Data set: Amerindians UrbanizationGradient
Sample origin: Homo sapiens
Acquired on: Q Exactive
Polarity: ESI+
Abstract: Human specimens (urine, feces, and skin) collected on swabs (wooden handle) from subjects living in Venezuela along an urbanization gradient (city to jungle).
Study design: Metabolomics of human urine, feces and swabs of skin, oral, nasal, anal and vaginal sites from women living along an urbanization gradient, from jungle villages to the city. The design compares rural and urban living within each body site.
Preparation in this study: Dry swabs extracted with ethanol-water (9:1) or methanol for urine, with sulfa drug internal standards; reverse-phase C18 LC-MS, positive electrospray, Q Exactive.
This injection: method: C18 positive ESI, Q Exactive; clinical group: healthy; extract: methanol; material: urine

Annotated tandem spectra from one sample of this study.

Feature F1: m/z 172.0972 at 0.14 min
strong (>30%): 126.0915 [C7H12NO+ loss of CH2O2] 111.0442 [C6H7O2+ loss of C2H7NO] 97.1013 [C7H13+ loss of CHNO3] 97.0649 [C6H9O+ loss of C2H5NO2] 89.0711 83.0857 [C6H11+ loss of C2H3NO3] 81.0701 [C6H9+ loss of C2H5NO3] 72.0448 [C3H6NO+] 69.0703 [C5H9+] 55.0548 [C4H7+]
medium (5-30%): 172.0983 [C8H14NO3+ (precursor)] 154.0856 [C8H12NO2+ loss of H2O] 145.0763 139.0388 132.0447 130.0650 127.0754 [C7H11O2+ loss of CH3NO] 125.0962 125.0598 [C7H9O2+ loss of CH5NO] 109.0648 [C7H9O+ loss of CH5NO2] 107.0855 93.0700 [C7H9+ loss of CH5NO3] 83.0494 [C5H7O+ loss of C3H7NO2] 79.0546 [C6H7+ loss of C2H7NO3] 73.0287 [C3H5O2+ loss of C5H9NO] 69.0340 [C4H5O+] 67.0547 [C5H7+] 55.0185 [C3H3O+]
Result: C8H14NO3+; most likely C8H13NO3 as [M+H]+. No structure assigned. (p = 0.78)

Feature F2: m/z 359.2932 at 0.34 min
strong (>30%): 359.2943 [C24H39O2+ (precursor)] 163.1484 [C12H19+] 149.1327 [C11H17+] 135.1169 [C10H15+] 123.1169 [C9H15+] 121.1014 [C9H13+] 109.1012 [C8H13+] 107.0857 [C8H11+] 105.0335 [C7H5O+] 95.0857 [C7H11+] 81.0701 [C6H9+]
medium (5-30%): 341.2849 [C24H37O+ loss of H2O] 323.2726 [C24H35+ loss of 2 H2O] 263.2001 [C17H27O2+ loss of C7H12] 249.1853 [C16H25O2+] 235.1699 [C15H23O2+] 209.1543 [C13H21O2+] 203.1796 [C15H23+] 195.1380 [C12H19O2+] 180.0652 177.1642 [C13H21+] 175.1477 [C13H19+] 147.1172 [C11H15+] 133.1015 [C10H13+] 93.0701 [C7H9+] 85.0651 [C5H9O+] 69.0703 [C5H9+] 67.0547 [C5H7+]
Result: Composition C24H39O2+; not identified further. Likely class: Steroids and steroid derivatives. (p = 1.00)

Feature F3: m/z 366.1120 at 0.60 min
strong (>30%): 114.0010 [C4H4NOS+]
medium (5-30%): 261.0719 238.0563 211.0717 [C9H11N2O4+] 208.0430 [C10H10NO2S+] 180.0480 [C9H10NOS+] 160.0429 [C6H10NO2S+] 134.0601 [C8H8NO+] 70.0655 [C4H8N+]
weak (<5%): 349.0854 [C16H17N2O5S+ loss of NH3] 234.0220 [C11H8NO3S+] 190.0497 [C10H8NO3+] 172.9526 165.0662 [C8H9N2O2+] 137.0056 [C7H5OS+]
Result: [M+H]+, C16H19N3O5S, CC1(C)SC2C(NC(=O)C(N)c3ccc(O)cc3)C(=O)N2C1C(=O)O, Amoxicillin [level 2]

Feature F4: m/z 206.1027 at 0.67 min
strong (>30%): 129.0547 [C6H9O3+ loss of C2H7NO2]
medium (5-30%): 189.0762 [C8H13O5+ loss of NH3] 171.0655 [C8H11O4+ loss of H2O + NH3] 131.0493 111.0442 [C6H7O2+ loss of C2H9NO3]
weak (<5%): 162.1029 135.0442
Result: C8H16NO5+; most likely C8H12O5 as [M+NH4]+. No structure assigned. (p = 0.97).
Candidates for C8H12O5 [M+NH4]+, with the chance of each: 2-[(2S,5R)-5-(carboxymethyl)oxolan-2-yl]acetic acid, O=C(O)CC1CCC(CC(=O)O)O1 28%; something else 72%

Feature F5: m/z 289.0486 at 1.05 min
strong (>30%): 261.0056 192.0656 [C10H10NO3+ loss of H3NO3S] 156.9949 [C6H5O3S+] 146.0602 [C9H8NO+] 85.0650 [C5H9O+]
medium (5-30%): 272.0218 [C10H10NO6S+ loss of NH3] 261.0506 242.1286 226.0171 [C9H8NO4S+ loss of CH5NO2] 207.0654 175.0054 [C6H7O4S+] 170.0926 129.0548 [C6H9O3+] 124.0871 85.0286 [C4H5O2+] 60.0813
weak (<5%): 242.9952 218.9949 [C7H7O6S+ loss of C3H6N2] 217.0154 193.0685 147.0640 127.0754 109.0762 81.0701 [C6H9+]
Result: Composition C10H13N2O6S+; not identified further. (p = 0.95)

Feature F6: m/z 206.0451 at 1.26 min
strong (>30%): 206.0451 [C10H8NO4+ (precursor)] 178.0501 [C9H8NO3+ loss of CO] 131.0493 [C9H7O+ loss of CHNO3] 129.0548
medium (5-30%): 189.0751 188.0708 160.0754 146.0602 136.0759 132.0442 [C8H6NO+ loss of C2H2O3] 111.0441
weak (<5%): 171.0652 147.0635 147.0444 144.0811 120.0807 118.0652 [C8H8N+ loss of C2O4] 103.0545 [C8H7+] 56.9653
Result: Composition C10H8NO4+; not identified further. (p = 1.00).
Candidates for C10H7NO4 [M+H]+, with the chance of each: xanthurenic acid, O=C(O)c1cc(O)c2cccc(O)c2n1 30%; (8-hydroxy-4-oxo-1H-quinolin-2-yl) formate, O=COc1cc(=O)c2cccc(O)c2[nH]1 6%; N-(7-hydroxy-2-oxochromen-3-yl)formamide, O=CNc1cc2ccc(O)cc2oc1=O (in silico) 3%; something else 61%

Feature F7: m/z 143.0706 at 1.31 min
strong (>30%): 84.9598 69.0702 [C5H9+ loss of C2H2O3]
medium (5-30%): 143.0704 [C7H11O3+ (precursor)] 120.9809 120.0237 102.9703 97.0649 [C6H9O+ loss of CH2O2] 88.0232 81.0337 [C5H5O+ loss of C2H6O2] 79.0545 [C6H7+ loss of CH2O2 + H2O] 79.0181 [C5H3O+ loss of C2H8O2] 73.0651 [C4H9O+ loss of C3H2O2] 56.9653 55.0548 [C4H7+ loss of C3H4O3]
weak (<5%): 126.0914 125.0599 115.0755 113.9637 97.1013 96.0889 83.0857 72.0810 70.0735 67.0546
Result: Composition C7H11O3+; not identified further. (p = 1.00).
Candidates for C7H12O4 [M+H-H2O]+, with the chance of each: pimelic acid, O=C(O)CCCCCC(=O)O 17%; something else 83%

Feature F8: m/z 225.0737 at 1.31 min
strong (>30%): 225.0737 [C9H14NaO5+ (precursor)] 151.0392 [C8H7O3+ loss of CH7NaO2]
medium (5-30%): 181.0838 [C8H14NaO3+ loss of CO2] 179.1186 165.0913 165.0547 [C9H9O3+ loss of H5NaO2] 147.0443 [C9H7O2+ loss of H7NaO3] 146.0604 136.0757 119.0855 109.0651 [C7H9O+] 107.0492 [C7H7O+] 105.0337 [C7H5O+] 95.0492 [C6H7O+] 91.0545 [C7H7+] 86.0966
weak (<5%): 207.1371 207.1138 207.0772 189.0907 183.0654 [C9H11O4+ loss of H3NaO] 180.1019 161.0963 161.0121 149.0599 [C9H9O2+ loss of H5NaO3] 105.0700 [C8H9+] 95.0855 [C7H11+] 69.0705 [C5H9+]
Result: Composition C9H14NaO5+; not identified further. Another ion of the same compound would help confirm this. (p = 0.90)

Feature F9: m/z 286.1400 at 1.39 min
strong (>30%): 240.1345 [C11H18N3O3+ loss of CH2O2] 127.0503 [C5H7N2O2+] 86.0966 [C5H12N+]
medium (5-30%): 247.0486 229.0389 198.1237 [C9H16N3O2+ loss of C3H4O3] 181.0978 [C9H13N2O2+] 155.0455 [C6H7N2O3+] 155.0341 [C7H7O4+] 152.0706 [C8H10NO2+] 130.0651 [C9H8N+] 130.0502 [C5H8NO3+] 129.0663 [C5H9N2O2+] 123.0531 123.0438 [C7H7O2+] 121.0646 [C8H9O+] 116.0705 [C5H10NO2+] 105.0336 [C7H5O+] 99.0553 [C4H7N2O+] 95.0855 [C7H11+] 85.0287 [C4H5O2+] 84.0809 [C5H10N+] 83.0492 [C5H7O+] 81.0701 [C6H9+] 81.0337 [C5H5O+] 70.0655 [C4H8N+] 56.0501 [C3H6N+]
Result: Composition C12H20N3O5+; not identified further. (p = 1.00)

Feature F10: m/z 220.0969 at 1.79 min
strong (>30%): 160.0759 [C10H10NO+ loss of C2H4O2] 91.0543 [C7H7+] 84.0446 [C4H6NO+]
medium (5-30%): 220.0945 [C12H14NO3+ (precursor)] 202.0856 [C12H12NO2+ loss of H2O] 175.0865 174.0910 [C11H12NO+ loss of CH2O2] 161.0795 136.0758 [C8H10NO+ loss of C4H4O2] 120.0808 [C8H10N+] 105.0336 [C7H5O+] 102.0550 [C4H8NO2+]
weak (<5%): 185.0811 137.0789 121.0650 [C8H9O+ loss of C4H5NO2] 90.0551
Result: Composition C12H14NO3+; not identified further. (p = 0.99)

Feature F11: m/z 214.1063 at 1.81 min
strong (>30%): 175.0966 [C8H15O4+ loss of C2HN] 153.0548 [C8H9O3+ loss of C2H7NO]
medium (5-30%): 195.0652 187.1076 186.1127 [C9H16NO3+ loss of CO] 170.0468 169.0973 168.1020 [C9H14NO2+ loss of CH2O2] 157.0860 [C8H13O3+ loss of C2H3NO] 154.0580 141.1023 134.0601 [C8H8NO+ loss of C2H8O3] 111.0805 [C7H11O+] 91.0543 [C7H7+] 83.0857 [C6H11+] 55.0184 [C3H3O+]
weak (<5%): 196.0686 161.0418 151.0755 [C9H11O2+ loss of CH5NO2] 150.0074 140.1070 123.0804 107.0493 95.0856
Result: Composition C10H16NO4+; not identified further. (p = 1.00).
Candidates for C10H17NO5 [M+H-H2O]+, with the chance of each: Suberyl glycine, O=C(O)CCCCCCC(=O)NCC(=O)O 30%; something else 70%

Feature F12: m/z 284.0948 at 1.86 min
strong (>30%): 220.0972 [C12H14NO3+ loss of CH4OS] 174.0916 [C11H12NO+]
medium (5-30%): 221.1004 166.0535 [C5H12NO3S+] 149.0269 [C5H9O3S+] 91.0543 [C7H7+] 75.0266 [C3H7S+] 74.0240 [C2H4NO2+] 56.0500 [C3H6N+]
weak (<5%): 197.1285 194.0271 [C9H8NO2S+ loss of C4H10O2] 102.0550
Result: C13H18NO4S+; most likely C13H17NO4S as [M+H]+. No structure assigned. (p = 0.99).
Candidates for C13H17NO4S [M+H]+, with the chance of each: 4-methylsulfinyl-2-[(2-phenylacetyl)amino]butanoic acid, CS(=O)CCC(NC(=O)Cc1ccccc1)C(=O)O (in silico) 22%; something else 78%

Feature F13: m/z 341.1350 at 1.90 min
strong (>30%): 148.0758 [C9H10NO+]
medium (5-30%): 324.1078 [C15H18NO7+ loss of NH3] 213.0786 [C13H11NO2+•] 190.0863 [C11H12NO2+] 172.0758 [C11H10NO+] 141.0183 [C6H5O4+] 85.0286 [C4H5O2+]
weak (<5%): 288.0862 164.0707 [C9H10NO2+] 149.0794
Result: C15H21N2O7+; most likely C15H17NO7 as [M+NH4]+. No structure assigned. (p = 1.00)

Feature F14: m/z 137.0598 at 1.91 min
strong (>30%): 137.0598 [C8H9O2+ (precursor)] 109.0649 [C7H9O+ loss of CO] 91.0543 [C7H7+ loss of CH2O2] 81.0701 [C6H9+ loss of C2O2]
medium (5-30%): 122.0363 120.0446 119.0493 [C8H7O+ loss of H2O] 95.0492 [C6H7O+ loss of C2H2O] 93.0700 [C7H9+ loss of CO2] 92.0576 79.0545 [C6H7+ loss of C2H2O2] 67.0546 [C5H7+ loss of C3H2O2]
weak (<5%): 127.0754 110.0682 82.0734 55.0184 [C3H3O+ loss of C5H6O]
Result: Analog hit: 4-Methylcatechol | Cc1ccc(O)c(O)c1 | [M+H]+ | delta +12.0000 | +C. Formula C8H8O2, [M+H]+. The formula is firmer than the structure.

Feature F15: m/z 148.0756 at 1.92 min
strong (>30%): 148.0757 [C9H10NO+ (precursor)]
medium (5-30%): 133.0523 [C8H7NO+•] 131.0491 [C9H7O+ loss of NH3] 120.0809 [C8H10N+ loss of CO] 119.0492 [C8H7O+ loss of CH3N] 119.0360 [C7H5NO+•] 91.0543 [C7H7+ loss of C2H3NO]
weak (<5%): 139.0390 130.0500 130.0289 128.0306 124.0283 123.0384 121.0648 [C8H9O+ loss of HCN] 121.0282 120.0526 119.0858 116.0309 115.0228 110.0307 105.0698 [C8H9+ loss of HNCO] 103.0544 [C8H7+ loss of CH3NO] 93.0700 [C7H9+ loss of C2HNO] 84.0447 [C4H6NO+ loss of C5H4] 79.0544 [C6H7+ loss of C3H3NO] 65.0390 [C5H5+ loss of C4H5NO] 56.9653 55.0184 [C3H3O+ loss of C6H7N]
Result: Composition C9H10NO+; not identified further. (p = 1.00)

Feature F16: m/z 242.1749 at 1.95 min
strong (>30%): 70.0655 [C4H8N+]
medium (5-30%): 242.1756 [C13H24NO3+ (precursor)] 197.1285 132.1020 [C6H14NO2+] 86.0966 [C5H12N+] 84.0446 [C4H6NO+]
weak (<5%): 179.1066 161.0961 130.0501 129.0658
Result: C13H24NO3+; most likely C13H23NO3 as [M+H]+. No structure assigned. (p = 0.92)

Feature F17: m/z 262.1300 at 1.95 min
strong (>30%): 202.1075 [C9H16NO4+ loss of C2H4O2]
medium (5-30%): 184.0970 [C9H14NO3+ loss of C2H6O3] 142.0864 [C7H12NO2+] 124.0758 [C7H10NO+] 120.0809 [C8H10N+] 116.0707 [C5H10NO2+] 116.0343 [C4H6NO3+]
weak (<5%): 226.1440 203.1107 100.0394 98.0237 [C4H4NO2+] 73.0287 70.0655 [C4H8N+]
Result: C11H20NO6+; most likely C11H19NO6 as [M+H]+. No structure assigned. Likely class: Carboxylic acids and derivatives. (p = 0.99).
Candidates for C11H19NO6 [M+H]+, with the chance of each: CC(=O)OCC(C)(C)C(O)C(=O)NCCC(=O)O (in silico) 12%; CC(=O)OC(=O)CCNC(=O)C(O)C(C)(C)CO 5%; something else 83%

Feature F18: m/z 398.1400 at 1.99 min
strong (>30%): 381.1113 [C17H21N2O6S+ loss of NH3] 349.0856 [C16H17N2O5S+ loss of CH7NO] 160.0429 [C6H10NO2S+]
medium (5-30%): 335.1044 [C16H19N2O4S+ loss of CH5NO2] 301.1188 [C16H17N2O4+ loss of CH7NO2S] 255.0434 [C10H11N2O4S+] 249.0868 [C12H13N2O4+] 247.0740 [C9H15N2O4S+] 247.0483 [C12H9NO5+•] 246.0650 [C15H8N3O+] 235.0715 [C11H11N2O4+] 229.0385 228.0546 [C6H14NO6S+] 223.0939 [C7H15N2O6+] 223.0612 [C11H11O5+] 222.1114 [C12H16NO3+] 222.0769 [C11H12NO4+] 217.0615 [C11H9N2O3+] 205.1225 [C13H17O2+] 203.0591 [C11H9NO3+•] 194.0813 [C10H12NO3+] 187.1329 [C10H19O3+] 185.0489 [C5H13O5S+] 169.1223 [C10H17O2+] 127.0503 [C5H7N2O2+] 123.1170 [C9H15+] 114.0374 [C5H8NS+] 107.0489 [C7H7O+]
Result: Composition C17H24N3O6S+; not identified further. (p = 0.97).
Candidates, with the chance of each: COC(=O)C(NC(=O)C(N)c1ccc(O)cc1)C1NC(C(=O)O)C(C)(C)S1 as [M+H]+ 30%; COC1(NC(=O)COc2ccccc2)C(=O)N2C(C(=O)O)C(C)(C)SC21 as [M+NH4]+ 9%; something else 61%

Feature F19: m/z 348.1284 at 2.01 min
strong (>30%): 155.0704 [C8H11O3+]
medium (5-30%): 123.0442 [C7H7O2+] 109.1013 [C8H13+] 95.0492 [C6H7O+] 85.0286 [C4H5O2+]
weak (<5%): 156.0737 145.0499 [C6H9O4+] 141.0184 140.0469 127.1118 60.0813
Result: C14H22NO9+; most likely C14H18O9 as [M+NH4]+. No structure assigned. Likely class: Organooxygen compounds. (p = 0.98)

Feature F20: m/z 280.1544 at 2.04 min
strong (>30%): 280.1539 [C15H22NO4+ (precursor)] 85.0286 [C4H5O2+]
medium (5-30%): 221.0813 [C12H13O4+ loss of C3H9N] 175.1231 161.0926 148.1121 [C10H14N+] 144.0658 [C6H10NO3+] 143.0814 130.0499 [C5H8NO3+] 120.0115 98.0602 [C5H8NO+] 91.0543 [C7H7+] 60.0812 [C3H10N+]
weak (<5%): 177.0544 [C10H9O3+] 144.1016 [C7H14NO2+] 135.0441 [C8H7O2+] 122.0602 [C7H8NO+] 115.0866 95.0855 84.0809 [C5H10N+] 84.0445 82.0653
Result: Composition C15H22NO4+; not identified further. (p = 1.00)
